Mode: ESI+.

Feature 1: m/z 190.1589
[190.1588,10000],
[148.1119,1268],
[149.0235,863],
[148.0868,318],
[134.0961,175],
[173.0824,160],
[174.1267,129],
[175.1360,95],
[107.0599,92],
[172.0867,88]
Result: Ion formula C13H20N+; adduct and structure open. It comes off at 8.7 min.
Annotated peaks: 190.1588 C13H20N+ (precursor); 174.1267 C12H16N+ (CH4 lost); 148.1119 C10H14N+ (C3H6 lost); 134.0961 C9H12N+ (C4H8 lost)

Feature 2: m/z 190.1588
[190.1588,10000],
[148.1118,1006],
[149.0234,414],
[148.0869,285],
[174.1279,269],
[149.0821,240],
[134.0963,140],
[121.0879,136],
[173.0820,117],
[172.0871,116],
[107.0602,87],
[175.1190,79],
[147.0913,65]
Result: Ion formula C13H20N+; adduct and structure open. It comes off at 8.8 min.
Annotated peaks: 190.1588 C13H20N+ (precursor); 174.1279 C12H16N+ (CH4 lost); 148.1118 C10H14N+ (C3H6 lost); 134.0963 C9H12N+ (C4H8 lost); 121.0879 C8H11N+•

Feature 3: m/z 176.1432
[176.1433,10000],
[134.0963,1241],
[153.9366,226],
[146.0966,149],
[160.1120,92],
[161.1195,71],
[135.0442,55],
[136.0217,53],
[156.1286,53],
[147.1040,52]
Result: Ion formula C12H18N+; adduct and structure open. It comes off at 9.0 min.
Annotated peaks: 176.1433 C12H18N+ (precursor); 160.1120 C11H14N+ (CH4 lost); 146.0966 C10H12N+ (C2H6 lost); 134.0963 C9H12N+ (C3H6 lost)

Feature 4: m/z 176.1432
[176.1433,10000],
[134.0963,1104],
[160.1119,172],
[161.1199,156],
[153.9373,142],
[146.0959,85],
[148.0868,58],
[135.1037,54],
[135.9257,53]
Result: Ion formula C12H18N+; adduct and structure open. It comes off at 9.2 min.
Annotated peaks: 176.1433 C12H18N+ (precursor); 161.1199 C11H15N+•; 160.1119 C11H14N+ (CH4 lost); 146.0959 C10H12N+ (C2H6 lost); 134.0963 C9H12N+ (C3H6 lost)

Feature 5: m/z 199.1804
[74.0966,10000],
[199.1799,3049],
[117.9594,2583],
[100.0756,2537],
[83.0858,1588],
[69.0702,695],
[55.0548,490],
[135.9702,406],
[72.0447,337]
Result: Likely formula C11H22N2O ([M+H]+, ion C11H23N2O+). It comes off at 9.2 min.
Annotated peaks: 199.1799 C11H23N2O+ (precursor); 100.0756 C5H10NO+ (C6H13N lost); 83.0858 C6H11+; 74.0966 C4H12N+; 69.0702 C5H9+; 55.0548 C4H7+
Candidates for C11H22N2O [M+H]+, with the chance of each: 20% 3-cyclohexyl-1,1-diethylurea, CCN(CC)C(=O)NC1CCCCC1; 80% something else

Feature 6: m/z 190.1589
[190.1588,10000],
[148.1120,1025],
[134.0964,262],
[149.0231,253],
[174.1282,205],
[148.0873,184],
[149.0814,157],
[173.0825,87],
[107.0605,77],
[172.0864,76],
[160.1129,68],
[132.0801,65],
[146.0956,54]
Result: Ion formula C13H20N+; adduct and structure open. It comes off at 9.2 min.
Annotated peaks: 190.1588 C13H20N+ (precursor); 174.1282 C12H16N+ (CH4 lost); 160.1129 C11H14N+ (C2H6 lost); 148.1120 C10H14N+ (C3H6 lost); 146.0956 C10H12N+ (C3H8 lost); 134.0964 C9H12N+ (C4H8 lost); 132.0801 C9H10N+ (C4H10 lost)

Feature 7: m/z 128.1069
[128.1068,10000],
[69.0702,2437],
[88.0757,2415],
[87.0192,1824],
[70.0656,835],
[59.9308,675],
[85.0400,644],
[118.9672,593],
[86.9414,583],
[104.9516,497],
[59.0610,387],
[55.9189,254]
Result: Ion formula C7H14NO+; adduct and structure open. It comes off at 9.3 min.
Annotated peaks: 128.1068 C7H14NO+ (precursor); 88.0757 C4H10NO+ (C3H4 lost); 70.0656 C4H8N+ (C3H6O lost); 69.0702 C5H9+ (C2H5NO lost)
Candidates for C7H13NO [M+H]+, with the chance of each: 13% 1-acetylpiperidine, CC(=O)N1CCCCC1; 87% something else

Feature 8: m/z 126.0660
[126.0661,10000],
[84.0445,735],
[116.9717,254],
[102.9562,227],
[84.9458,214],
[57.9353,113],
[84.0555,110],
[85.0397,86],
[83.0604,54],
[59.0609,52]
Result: Likely formula C5H7N3O ([M+H]+, ion C5H8N3O+). It comes off at 9.5 min.
Annotated peaks: 126.0661 C5H8N3O+ (precursor); 85.0397 C3H5N2O+ (C2H3N lost); 84.0555 C3H6N3+ (C2H2O lost); 84.0445 C4H6NO+ (CH2N2 lost); 83.0604 C4H7N2+ (HNCO lost); 59.0609 C2H7N2+ (C3HNO lost)
Candidates for C5H7N3O [M+H]+, with the chance of each: 48% 2-amino-4-hydroxy-6-methylpyrimidine, Cc1cc(O)nc(N)n1; 52% something else

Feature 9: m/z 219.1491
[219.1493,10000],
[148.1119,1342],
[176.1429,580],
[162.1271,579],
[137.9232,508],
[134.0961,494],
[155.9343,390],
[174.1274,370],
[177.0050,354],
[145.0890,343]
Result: Ion formula C13H19N2O+; adduct and structure open. It comes off at 9.6 min.
Annotated peaks: 219.1493 C13H19N2O+ (precursor); 176.1429 C12H18N+ (HNCO lost); 174.1274 C12H16N+ (CH3NO lost); 162.1271 C11H16N+ (C2H3NO lost); 148.1119 C10H14N+ (C3H5NO lost); 145.0890 C10H11N+•; 134.0961 C9H12N+ (C4H7NO lost)

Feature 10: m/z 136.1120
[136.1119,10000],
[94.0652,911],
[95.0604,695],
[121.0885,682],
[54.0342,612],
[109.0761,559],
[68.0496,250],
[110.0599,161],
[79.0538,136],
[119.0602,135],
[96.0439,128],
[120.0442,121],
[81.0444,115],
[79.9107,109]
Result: Ion formula C9H14N+; adduct and structure open. It comes off at 11.7 min.
Annotated peaks: 136.1119 C9H14N+ (precursor); 121.0885 C8H11N+•; 94.0652 C6H8N+ (C3H6 lost); 79.0538 C6H7+ (C3H7N lost); 68.0496 C4H6N+ (C5H8 lost); 54.0342 C3H4N+ (C6H10 lost)

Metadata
Organism or sample type: Rattus norvegicus
Acquired on: Q Exactive
Run details: material: cecum; setting: site MI; method: C18 reverse phase, positive mode, Q Exactive; extract: 50% MeOH
Dataset: CMI - SEED - Cecum Metabolomics
